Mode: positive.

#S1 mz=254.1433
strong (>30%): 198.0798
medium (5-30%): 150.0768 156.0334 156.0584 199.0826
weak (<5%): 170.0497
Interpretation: Level 2: Irgarol | C11H19N5S | [M+H]+ | S(C)c1nc(NC2CC2)nc(NC(C)(C)C)n1. RT 6.7 min.
Annotated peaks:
  150.0768 = C6H8N5+
  156.0584 = C6H10N3S+ loss of C5H10N2
  170.0497 = C5H8N5S+ loss of C6H12
  198.0798 = C7H12N5S+ loss of C4H8

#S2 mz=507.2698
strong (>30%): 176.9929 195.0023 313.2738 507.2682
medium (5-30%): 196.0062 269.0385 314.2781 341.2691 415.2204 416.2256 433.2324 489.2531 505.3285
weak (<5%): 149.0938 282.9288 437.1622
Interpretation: [M+Na]+ of LPG 16:0, C22H45O9P. RT 10.2 min.
Annotated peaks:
  149.0938 = C8H14NaO+
  195.0023 = C3H9NaO6P+
  313.2738 = C19H37O3+
  341.2691 = C20H37O4+
  415.2204 = C19H37NaO6P+ loss of C3H8O3
  507.2682 = C22H45NaO9P+ precursor

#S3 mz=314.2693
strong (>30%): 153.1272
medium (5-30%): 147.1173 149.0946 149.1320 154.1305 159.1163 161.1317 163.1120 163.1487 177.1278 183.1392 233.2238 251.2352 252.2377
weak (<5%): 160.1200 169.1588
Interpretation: Composition C18H36NO3+; not identified further. RT 9.9 min.
Annotated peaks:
  149.0946 = C10H13O+
  149.1320 = C11H17+
  153.1272 = C10H17O+
  159.1163 = C12H15+
  161.1317 = C12H17+
  163.1120 = C11H15O+
  169.1588 = C11H21O+
  251.2352 = C17H31O+ loss of CH5NO2

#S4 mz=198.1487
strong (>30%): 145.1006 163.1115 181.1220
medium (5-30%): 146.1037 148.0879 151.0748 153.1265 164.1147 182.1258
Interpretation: Composition C11H20NO2+; not identified further. RT 6.6 min.
Annotated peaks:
  145.1006 = C11H13+ loss of 2 H2O + NH3
  153.1265 = C10H17O+ loss of CH3NO
  163.1115 = C11H15O+ loss of H2O + NH3
  181.1220 = C11H17O2+ loss of NH3

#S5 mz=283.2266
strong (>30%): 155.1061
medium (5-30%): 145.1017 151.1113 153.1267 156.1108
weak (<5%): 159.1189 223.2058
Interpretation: Composition C17H31O3+; not identified further. RT 10.1 min.
Annotated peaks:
  151.1113 = C10H15O+
  153.1267 = C10H17O+
  155.1061 = C9H15O2+
  223.2058 = C15H27O+ loss of C2H4O2

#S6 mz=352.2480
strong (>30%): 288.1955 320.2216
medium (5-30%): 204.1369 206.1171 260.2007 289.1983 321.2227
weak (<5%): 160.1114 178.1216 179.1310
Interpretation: Ion C20H34NO4+, likely [M+H]+ of C20H33NO4; structure open. RT 6.5 min.
Annotated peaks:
  160.1114 = C11H14N+
  178.1216 = C11H16NO+
  204.1369 = C13H18NO+
  206.1171 = C12H16NO2+
  260.2007 = C17H26NO+ loss of C3H8O3
  288.1955 = C18H26NO2+ loss of C2H8O2
  320.2216 = C19H30NO3+ loss of CH4O
Chance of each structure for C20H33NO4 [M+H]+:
  CCCCCCCCCC1C(C(=O)OC)=C(C)NC(C)=C1C(=O)OC (in silico) 5%
  C=C1CCCC2(C)CC3OC(=O)C(CN(C)CC(OC)OC)C3CC12 4%
  CCCCCC(=O)C=CC1CCC(=O)N1CCCCCCC(=O)OC 3%
  none of these 88%

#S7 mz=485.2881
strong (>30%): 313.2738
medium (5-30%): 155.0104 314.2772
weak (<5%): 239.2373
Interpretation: C22H45O9P, seen as [M+H]+: LPG 16:0. RT 10.1 min.
Annotated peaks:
  155.0104 = C3H8O5P+
  239.2373 = C16H31O+
  313.2738 = C19H37O3+

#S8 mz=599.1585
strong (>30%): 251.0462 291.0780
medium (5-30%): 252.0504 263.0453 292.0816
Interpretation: Composition C30H33O9P2+; not identified further. Likely class: Organic phosphoric acids and derivatives. RT 9.7 min.
Annotated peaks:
  251.0462 = C12H12O4P+
  263.0453 = C13H12O4P+

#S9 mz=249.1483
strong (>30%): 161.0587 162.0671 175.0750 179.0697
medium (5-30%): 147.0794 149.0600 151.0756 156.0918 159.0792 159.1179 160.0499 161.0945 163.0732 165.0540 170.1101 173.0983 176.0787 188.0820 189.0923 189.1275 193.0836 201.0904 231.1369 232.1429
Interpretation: Composition C15H21O3+; not identified further. RT 8.6 min.
Annotated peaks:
  147.0794 = C10H11O+
  149.0600 = C9H9O2+
  151.0756 = C9H11O2+ loss of C6H10O
  159.0792 = C11H11O+ loss of C4H10O2
  161.0587 = C10H9O2+ loss of C5H12O
  162.0671 = C10H10O2+•
  165.0540 = C9H9O3+ loss of C6H12
  175.0750 = C11H11O2+ loss of C4H10O
  179.0697 = C10H11O3+ loss of C5H10
  189.1275 = C13H17O+ loss of C2H4O2
  201.0904 = C13H13O2+ loss of C2H8O
  231.1369 = C15H19O2+ loss of H2O

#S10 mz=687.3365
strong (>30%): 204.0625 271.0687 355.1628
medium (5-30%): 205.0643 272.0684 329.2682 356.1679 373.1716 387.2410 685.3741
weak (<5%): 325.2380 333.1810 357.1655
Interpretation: Composition C36H48N4NaO8+; not identified further. Likely class: Benzene and substituted derivatives. RT 8.6 min.
Annotated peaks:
  204.0625 = C9H11NNaO3+
  271.0687 = C12H12N2NaO4+
  325.2380 = C20H29N4+

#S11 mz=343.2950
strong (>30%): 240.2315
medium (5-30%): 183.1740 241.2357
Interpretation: Composition C19H39N2O3+; not identified further. Likely class: Carboxylic acids and derivatives. RT 7.3 min.
Annotated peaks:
  183.1740 = C12H23O+
  240.2315 = C15H30NO+

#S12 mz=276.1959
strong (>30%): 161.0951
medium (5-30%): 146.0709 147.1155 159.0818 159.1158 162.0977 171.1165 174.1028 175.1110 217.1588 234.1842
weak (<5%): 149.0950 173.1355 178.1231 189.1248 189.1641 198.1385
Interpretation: Composition C17H26NO2+; not identified further. RT 8.8 min.
Annotated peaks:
  147.1155 = C11H15+
  149.0950 = C10H13O+
  159.1158 = C12H15+
  161.0951 = C11H13O+
  171.1165 = C13H15+
  175.1110 = C12H15O+
  189.1641 = C14H21+ loss of C3H5NO2
  217.1588 = C15H21O+ loss of C2H5NO
  234.1842 = C15H24NO+ loss of C2H2O

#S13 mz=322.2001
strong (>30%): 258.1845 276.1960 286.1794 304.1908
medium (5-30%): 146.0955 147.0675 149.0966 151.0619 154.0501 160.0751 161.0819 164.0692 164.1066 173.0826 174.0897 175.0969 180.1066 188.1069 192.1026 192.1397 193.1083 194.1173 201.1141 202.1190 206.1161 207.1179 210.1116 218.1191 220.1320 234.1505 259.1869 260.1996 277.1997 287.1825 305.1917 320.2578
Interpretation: Ion C18H28NO4+, likely [M+H]+ of C18H27NO4; structure open. RT 8.2 min.
Annotated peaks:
  146.0955 = C10H12N+
  147.0675 = C9H9NO+•
  154.0501 = C7H8NO3+
  160.0751 = C10H10NO+
  164.0692 = C9H10NO2+
  164.1066 = C10H14NO+
  188.1069 = C12H14NO+
  193.1083 = C11H15NO2+•
  194.1173 = C11H16NO2+
  206.1161 = C12H16NO2+
  210.1116 = C11H16NO3+
  220.1320 = C13H18NO2+
  258.1845 = C17H24NO+ loss of CH2O2 + H2O
  260.1996 = C17H26NO+ loss of CH2O3
  276.1960 = C17H26NO2+ loss of CH2O2
  286.1794 = C18H24NO2+ loss of 2 H2O
  304.1908 = C18H26NO3+ loss of H2O

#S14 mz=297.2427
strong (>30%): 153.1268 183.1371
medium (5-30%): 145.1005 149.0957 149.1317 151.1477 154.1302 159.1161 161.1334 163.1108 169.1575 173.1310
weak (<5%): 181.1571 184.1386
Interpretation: Composition C18H33O3+; not identified further. RT 9.9 min.
Annotated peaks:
  145.1005 = C11H13+
  149.0957 = C10H13O+
  149.1317 = C11H17+
  151.1477 = C11H19+
  153.1268 = C10H17O+
  159.1161 = C12H15+
  163.1108 = C11H15O+
  169.1575 = C11H21O+
  183.1371 = C11H19O2+

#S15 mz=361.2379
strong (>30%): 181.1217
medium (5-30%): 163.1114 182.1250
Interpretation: Composition C22H33O4+; not identified further. RT 6.6 min.
Annotated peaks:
  163.1114 = C11H15O+
  181.1217 = C11H17O2+

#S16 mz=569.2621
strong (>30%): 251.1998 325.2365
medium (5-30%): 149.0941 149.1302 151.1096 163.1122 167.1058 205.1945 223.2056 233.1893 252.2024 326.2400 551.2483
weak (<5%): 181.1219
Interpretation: C27H34FN8O5+ fits the precursor and fragments; [M+H]+ of C27H33FN8O5. Structure not assigned. RT 7.0 min.
Annotated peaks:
  163.1122 = C8H16FO2+
  167.1058 = C10H15O2+
  223.2056 = C15H27O+
  551.2483 = C27H32FN8O4+ loss of H2O

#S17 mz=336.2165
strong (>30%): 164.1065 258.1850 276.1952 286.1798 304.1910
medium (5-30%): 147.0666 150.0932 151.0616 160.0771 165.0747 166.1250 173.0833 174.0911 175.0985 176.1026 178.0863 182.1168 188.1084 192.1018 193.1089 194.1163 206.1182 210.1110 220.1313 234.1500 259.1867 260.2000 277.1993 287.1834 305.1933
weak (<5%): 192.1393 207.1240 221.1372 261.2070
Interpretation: Ion C19H30NO4+, likely [M+H]+ of C19H29NO4; structure open. RT 9.4 min.
Annotated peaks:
  147.0666 = C9H9NO+•
  151.0616 = C8H9NO2+•
  164.1065 = C10H14NO+
  174.0911 = C11H12NO+
  178.0863 = C10H12NO2+
  182.1168 = C10H16NO2+
  192.1018 = C11H14NO2+
  194.1163 = C11H16NO2+
  210.1110 = C11H16NO3+
  220.1313 = C13H18NO2+
  258.1850 = C17H24NO+ loss of C2H6O3
  260.2000 = C17H26NO+ loss of C2H4O3
  276.1952 = C17H26NO2+ loss of C2H4O2
  286.1798 = C18H24NO2+ loss of CH6O2
  304.1910 = C18H26NO3+ loss of CH4O

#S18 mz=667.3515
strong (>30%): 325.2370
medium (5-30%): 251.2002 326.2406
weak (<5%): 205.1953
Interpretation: Formula only (level 4): C37H43FN8O3, [M+H]+. RT 7.0 min.

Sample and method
Source: Synechococcus sp.
MS platform: maXis
Preparation in this study: Seawater DOM extracted on PPL cartridges, mixed with Synechococcus extract at set ratios, dried, redissolved in 200 uL 50% methanol; C18 UHPLC, water/acetonitrile 0.1% formic acid gradient, positive mode DDA on maXis.
Material: algae extract only (Synechococcus)
Extract: PPL solid phase extract in 50% methanol
Method: positive mode, MS2, maXis
Project: DOM LCMS Interlab Ring Trial - Lab 10
